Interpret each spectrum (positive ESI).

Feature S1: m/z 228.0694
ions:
  55.0184: 13  # C3H3O+
  70.0655: 10  # C4H8N+
  73.0110: 27  # C3H5S+
  81.0702: 4  # C6H9+
  84.0445: 6  # C4H6NO+
  99.0264: 12  # C5H7S+
  100.1122: 31
  105.0701: 16  # C8H9+
  121.1015: 10  # C9H13+
  124.0760: 10  # C7H10NO+
  133.1018: 7  # C10H13+
  145.0322: 100  # C6H9O2S+
  145.1341: 5
  146.0355: 7
  147.1172: 6
  151.1120: 6
  182.0640: 42  # C9H12NOS+
  191.1073: 5
  192.1026: 5
  209.1655: 9
  210.1128: 5
  228.0688: 8  # precursor
Annotation: C10H14NO3S+; most likely C10H13NO3S as [M+H]+. No structure assigned. (p = 0.71). Observed at 163 s.
Possible structures for C10H13NO3S [M+H]+ (probability): C=CCSCC(NC(=O)C#CC)C(=O)O (in silico) 11%; none of these 89%

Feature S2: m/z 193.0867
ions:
  89.0598: 9
  91.0543: 4  # C7H7+
  105.0701: 5  # C8H9+
  119.0495: 13  # C8H7O+
  121.0650: 4  # C8H9O+
  123.0443: 61  # C7H7O2+
  128.0194: 10
  133.1016: 32
  135.0445: 11  # C8H7O2+
  147.1175: 5
  148.0762: 11
  149.0601: 100  # C9H9O2+
  150.0634: 10
  165.0912: 43  # C10H13O2+
  166.0948: 5
  170.9733: 7
  175.0757: 8  # C11H11O2+
  193.0866: 81  # precursor
Annotation: Ion formula C11H13O3+; adduct and structure open. (p = 1.00). Observed at 163 s.

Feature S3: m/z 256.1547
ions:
  69.0703: 10  # C5H9+
  81.0701: 11  # C6H9+
  86.0967: 31
  89.0599: 24  # C4H9O2+
  95.0857: 14  # C7H11+
  116.0709: 20
  119.0860: 10  # C9H11+
  124.0760: 22
  125.0475: 43
  125.0839: 10
  133.0862: 11  # C6H13O3+
  152.1072: 13  # C9H14NO+
  157.1016: 40  # C12H13+
  175.1120: 46  # C12H15O+
  198.1129: 11  # C10H16NO3+
  203.1073: 90  # C13H15O2+
  204.1106: 19
  212.1287: 100  # C11H18NO3+
  238.1439: 18  # C13H20NO3+
  239.1490: 19
  240.1236: 30  # C12H18NO4+
  256.1543: 34  # precursor
Annotation: Ion formula C13H22NO4+; adduct and structure open. (p = 0.98). Observed at 168 s.

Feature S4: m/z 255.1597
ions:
  87.0443: 10  # C4H7O2+
  89.0599: 16
  93.0700: 11  # C7H9+
  95.0857: 8  # C7H11+
  105.0701: 11  # C8H9+
  107.0858: 8  # C8H11+
  133.0863: 14
  133.1017: 7  # C10H13+
  135.0810: 11  # C9H11O+
  149.0965: 7  # C10H13O+
  159.1172: 8  # C12H15+
  173.1330: 15  # C13H17+
  177.1283: 8  # C12H17O+
  181.0865: 7  # C10H13O3+
  201.1280: 7  # C14H17O+
  210.1491: 8
  219.1385: 21  # C14H19O2+
  237.1487: 100  # C14H21O3+
  238.1432: 11
  238.1535: 9
  239.1279: 7  # C13H19O4+
  239.1493: 17
Annotation: Ion formula C14H23O4+; adduct and structure open. (p = 1.00). Observed at 172 s.

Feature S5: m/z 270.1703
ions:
  81.0702: 8  # C6H9+
  86.0965: 4  # C5H12N+
  91.8886: 7
  93.0699: 4  # C7H9+
  95.0493: 5  # C6H7O+
  95.0857: 7  # C7H11+
  103.0392: 6  # C4H7O3+
  111.0808: 4  # C7H11O+
  121.1015: 5  # C9H13+
  137.0602: 5  # C8H9O2+
  138.0918: 6  # C8H12NO+
  187.1126: 6  # C13H15O+
  188.1158: 7
  189.1280: 6  # C13H17O+
  205.1230: 5  # C13H17O2+
  217.1227: 5  # C14H17O2+
  225.1239: 8
  234.1486: 7  # C14H20NO2+
  251.1292: 5
  252.1598: 100  # C14H22NO3+
  253.1632: 13
  270.1703: 96  # precursor
Annotation: C14H24NO4+; most likely C14H23NO4 as [M+H]+. No structure assigned. (p = 0.72). Observed at 174 s.

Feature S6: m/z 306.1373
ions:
  70.0656: 12  # C4H8N+
  72.0812: 14  # C4H10N+
  95.0857: 25  # C7H11+
  120.0812: 14  # C8H10N+
  124.0761: 54  # C7H10NO+
  126.0919: 18  # C7H12NO+
  133.0652: 18  # C9H9O+
  136.0764: 21  # C8H10NO+
  138.0920: 32  # C8H12NO+
  146.0275: 22  # C5H8NO2S+
  152.0708: 15  # C8H10NO2+
  164.0708: 100  # C9H10NO2+
  166.0865: 23  # C9H12NO2+
  180.1022: 49  # C10H14NO2+
  181.0240: 11
  182.0818: 33  # C9H12NO3+
  184.0975: 20  # C9H14NO3+
  201.0954: 44  # C10H17O2S+
  228.1054: 19  # C11H18NO2S+
  242.1218: 17  # C12H20NO2S+
  288.1265: 50  # C13H22NO4S+
  306.1374: 51  # precursor
Annotation: C13H24NO5S+; most likely C13H23NO5S as [M+H]+. No structure assigned. (p = 0.81). Observed at 177 s.

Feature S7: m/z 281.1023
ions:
  133.0654: 5  # C9H9O+
  135.0807: 11  # C9H11O+
  161.0600: 8  # C10H9O2+
  175.0760: 7  # C11H11O2+
  179.0707: 100  # C10H11O3+
  180.0740: 9
  193.0869: 5  # C11H13O3+
  195.1024: 5  # C11H15O3+
  203.0707: 9  # C12H11O3+
  221.0812: 88  # C12H13O4+
  222.0842: 13
  235.0967: 4  # C13H15O4+
  239.0916: 55  # C12H15O5+
  240.0948: 9
  281.1031: 9  # precursor
Annotation: C14H17O6+; most likely C14H16O6 as [M+H]+. No structure assigned. (p = 0.86). Observed at 197 s.

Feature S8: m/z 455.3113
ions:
  69.0703: 9  # C5H9+
  81.0702: 7  # C6H9+
  84.0810: 60  # C5H10N+
  86.0966: 11  # C5H12N+
  91.8874: 12
  91.8902: 11
  93.0701: 7  # C7H9+
  95.0855: 8  # C7H11+
  121.1016: 7  # C9H13+
  128.1438: 7  # C8H18N+
  130.0866: 15  # C6H12NO2+
  180.1023: 9  # C10H14NO2+
  273.7263: 7
  290.2118: 10  # C18H28NO2+
  358.2748: 7  # C23H36NO2+
  369.3776: 6
  392.2814: 13  # C23H38NO4+
  419.2887: 10
  437.3016: 100  # C24H41N2O5+
  438.3048: 21
  446.8701: 6
  455.3118: 19  # precursor
Annotation: Ion formula C24H43N2O6+; adduct and structure open. (p = 0.99). Observed at 202 s.

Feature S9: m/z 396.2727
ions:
  59.0097: 1
  59.0496: 6  # C3H7O+
  72.0811: 1  # C4H10N+
  81.0700: 1  # C6H9+
  95.0856: 2  # C7H11+
  103.0755: 1  # C5H11O2+
  104.0477: 1  # C5H7NNa+
  117.9529: 1
  131.0707: 11  # C6H11O3+
  226.0538: 2
  232.1010: 1
  266.9775: 1
  271.1205: 2
  340.6577: 1
  349.7100: 1
  350.7491: 2
  355.8240: 1
  362.3549: 1
  396.2723: 100  # precursor
Annotation: C20H39NNaO5+; most likely C20H39NO5 as [M+Na]+. No structure assigned. Another ion of the same compound would help confirm this. (p = 0.90). Observed at 206 s.

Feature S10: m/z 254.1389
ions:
  145.1015: 21  # C11H13+
  163.0755: 26  # C10H11O2+
  173.0966: 7  # C12H13O+
  191.1071: 100  # C12H15O2+
  192.1104: 14
  219.1018: 92  # C13H15O3+
  220.1051: 10
  254.1389: 55  # precursor
Annotation: Ibuprofen carboxy acid, CC(Cc1ccc(C(C)C(=O)O)cc1)C(=O)O; C13H16O4, [M+NH4]+. No standard was run. Likely class: Phenylpropanoic acids. (p = 0.92). Observed at 209 s.
Possible structures for C13H16O4 [M+NH4]+ (probability): Ibuprofen carboxy acid, CC(Cc1ccc(C(C)C(=O)O)cc1)C(=O)O 92%; none of these 8%

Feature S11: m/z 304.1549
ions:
  90.9768: 4
  124.0761: 11
  175.0758: 17  # C11H11O2+
  180.1023: 100  # C10H14NO2+
  181.1056: 11
  251.1068: 13  # C17H15O2+
  269.1175: 54  # C17H17O3+
  270.1209: 13
Annotation: Ion formula C17H22NO4+; adduct and structure open. (p = 1.00). Observed at 220 s.

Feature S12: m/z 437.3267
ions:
  81.0701: 19  # C6H9+
  93.0700: 23  # C7H9+
  95.0857: 100  # C7H11+
  105.0701: 19  # C8H9+
  107.0857: 23  # C8H11+
  109.1015: 27  # C8H13+
  113.0963: 55  # C7H13O+
  145.1016: 22  # C11H13+
  147.1171: 19  # C11H15+
  157.1015: 18  # C12H13+
  159.1170: 22  # C12H15+
  171.1170: 19  # C13H15+
  175.1486: 22  # C13H19+
  185.1330: 21  # C14H17+
  213.1640: 50  # C16H21+
  231.1746: 42  # C16H23O+
  239.1798: 21  # C18H23+
  289.1549: 22
  347.2729: 33  # C26H35+
  365.2841: 91  # C26H37O+
  383.2945: 84  # C26H39O2+
  401.3052: 65  # C26H41O3+
Annotation: Ion formula C26H45O5+; adduct and structure open. Likely class: Steroids and steroid derivatives. (p = 1.00). Observed at 233 s.

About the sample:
Source: Homo sapiens
Instrument: Q Exactive
Preparation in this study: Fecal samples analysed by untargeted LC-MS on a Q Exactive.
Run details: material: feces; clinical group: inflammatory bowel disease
Project: IBD Stool Samples Metabolomics
Keywords: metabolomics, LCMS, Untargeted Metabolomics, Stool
